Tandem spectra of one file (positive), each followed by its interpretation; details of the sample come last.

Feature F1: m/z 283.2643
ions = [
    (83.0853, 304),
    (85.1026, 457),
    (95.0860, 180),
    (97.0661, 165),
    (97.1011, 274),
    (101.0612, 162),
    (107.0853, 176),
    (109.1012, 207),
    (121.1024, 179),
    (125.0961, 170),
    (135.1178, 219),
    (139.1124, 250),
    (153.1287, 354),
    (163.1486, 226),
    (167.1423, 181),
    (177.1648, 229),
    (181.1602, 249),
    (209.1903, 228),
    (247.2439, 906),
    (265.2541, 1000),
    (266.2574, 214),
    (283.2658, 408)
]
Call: Fragments: 265.2541 C18H33O+, 247.2439 C18H31+, 85.1026 C6H13+. Ion formula C18H35O2+; adduct and structure open. Confidence 1.00. It comes off at 10.3 min.

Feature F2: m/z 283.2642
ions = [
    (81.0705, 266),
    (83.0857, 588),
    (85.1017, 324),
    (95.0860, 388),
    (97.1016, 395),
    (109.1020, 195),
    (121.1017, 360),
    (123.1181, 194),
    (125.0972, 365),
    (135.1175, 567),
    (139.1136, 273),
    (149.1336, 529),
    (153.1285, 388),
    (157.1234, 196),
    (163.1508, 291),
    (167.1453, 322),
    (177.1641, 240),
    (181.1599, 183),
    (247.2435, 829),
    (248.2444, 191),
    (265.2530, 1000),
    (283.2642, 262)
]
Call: Fragment formulas: 265.2530 C18H33O+, 247.2435 C18H31+, 83.0857 C6H11+. Ion formula C18H35O2+; adduct and structure open. Confidence 1.00. It comes off at 10.3 min.

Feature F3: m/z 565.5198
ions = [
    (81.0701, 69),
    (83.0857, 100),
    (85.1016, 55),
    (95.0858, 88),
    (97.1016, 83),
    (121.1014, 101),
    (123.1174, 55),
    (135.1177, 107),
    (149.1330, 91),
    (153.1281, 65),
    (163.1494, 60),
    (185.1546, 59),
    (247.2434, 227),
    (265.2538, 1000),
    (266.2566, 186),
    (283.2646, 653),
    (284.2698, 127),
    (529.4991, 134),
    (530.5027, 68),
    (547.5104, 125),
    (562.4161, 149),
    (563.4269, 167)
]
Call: Main product ions: 529.4991 C36H65O2+, 283.2646 C18H35O2+, 265.2538 C18H33O+, 247.2434 C18H31+. Ion formula C36H69O4+; adduct and structure open. Likely class: Fatty Acyls. Confidence 1.00. It comes off at 10.3 min.

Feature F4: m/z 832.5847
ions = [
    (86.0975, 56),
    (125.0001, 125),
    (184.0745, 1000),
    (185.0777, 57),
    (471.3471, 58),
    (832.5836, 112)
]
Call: Ion formula C46H84NNaO8P+; adduct and structure open. Likely class: Glycerophospholipids. This ion alone may not settle the call. Confidence 0.96. It comes off at 10.4 min.

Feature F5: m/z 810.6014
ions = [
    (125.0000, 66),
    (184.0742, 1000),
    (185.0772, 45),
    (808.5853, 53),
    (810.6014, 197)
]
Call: Fragments: 184.0742 C5H15NO4P+, 125.0000 C2H6O4P+. [M+H]+ of PC 38:4, C46H84NO8P (rule-based lipid annotation). It comes off at 10.4 min.

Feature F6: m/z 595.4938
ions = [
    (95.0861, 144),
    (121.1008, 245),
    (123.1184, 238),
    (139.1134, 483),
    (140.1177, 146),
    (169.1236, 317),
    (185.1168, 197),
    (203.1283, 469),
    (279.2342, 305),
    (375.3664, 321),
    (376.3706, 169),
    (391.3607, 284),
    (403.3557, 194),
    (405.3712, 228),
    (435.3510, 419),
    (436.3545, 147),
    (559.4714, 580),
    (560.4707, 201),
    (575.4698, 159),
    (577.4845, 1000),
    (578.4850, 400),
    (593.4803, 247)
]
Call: Assigned ions: 577.4845 C36H65O5+, 559.4714 C36H63O4+, 435.3510 C27H47O4+, 375.3664 C26H47O+, 203.1283 C10H19O4+, 139.1134 C9H15O+. Tentative composition C36H67O6+. Confidence 0.57. It comes off at 11.0 min.

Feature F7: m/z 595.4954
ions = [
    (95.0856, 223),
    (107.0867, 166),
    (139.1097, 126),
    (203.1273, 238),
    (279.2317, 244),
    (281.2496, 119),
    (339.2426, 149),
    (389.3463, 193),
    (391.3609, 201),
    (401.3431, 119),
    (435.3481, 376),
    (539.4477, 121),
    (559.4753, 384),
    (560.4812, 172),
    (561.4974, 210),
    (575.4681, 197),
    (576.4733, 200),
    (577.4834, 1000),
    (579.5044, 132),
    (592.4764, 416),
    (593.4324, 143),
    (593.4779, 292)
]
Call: Peaks explained: 577.4834 C36H65O5+, 559.4753 C36H63O4+, 435.3481 C27H47O4+, 279.2317 C18H31O2+. Tentative composition C36H67O6+. Confidence 0.82. It comes off at 11.0 min.

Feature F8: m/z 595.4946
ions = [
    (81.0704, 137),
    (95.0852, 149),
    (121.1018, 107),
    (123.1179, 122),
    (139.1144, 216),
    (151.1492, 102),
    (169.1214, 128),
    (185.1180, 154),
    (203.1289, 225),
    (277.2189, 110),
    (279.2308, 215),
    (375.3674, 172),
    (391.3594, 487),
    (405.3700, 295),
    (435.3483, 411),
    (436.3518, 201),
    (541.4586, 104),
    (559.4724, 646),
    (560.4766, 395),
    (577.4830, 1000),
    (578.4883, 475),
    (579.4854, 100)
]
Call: Peaks explained: 577.4830 C36H65O5+, 559.4724 C36H63O4+. Ion formula C36H67O6+; adduct and structure open. Confidence 0.91. It comes off at 11.2 min.

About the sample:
Sample origin: Homo sapiens
Acquired on: maXis 4G
Preparation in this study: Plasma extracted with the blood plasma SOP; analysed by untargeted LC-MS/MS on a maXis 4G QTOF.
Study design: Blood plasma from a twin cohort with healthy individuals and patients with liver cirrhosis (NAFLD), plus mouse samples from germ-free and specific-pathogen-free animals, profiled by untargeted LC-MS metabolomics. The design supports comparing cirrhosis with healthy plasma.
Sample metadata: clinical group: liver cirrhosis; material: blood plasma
Data set: Nobel twin study blood plasma
Keywords: blood, serum, twins, NAFLD, Cirrhosis
Repository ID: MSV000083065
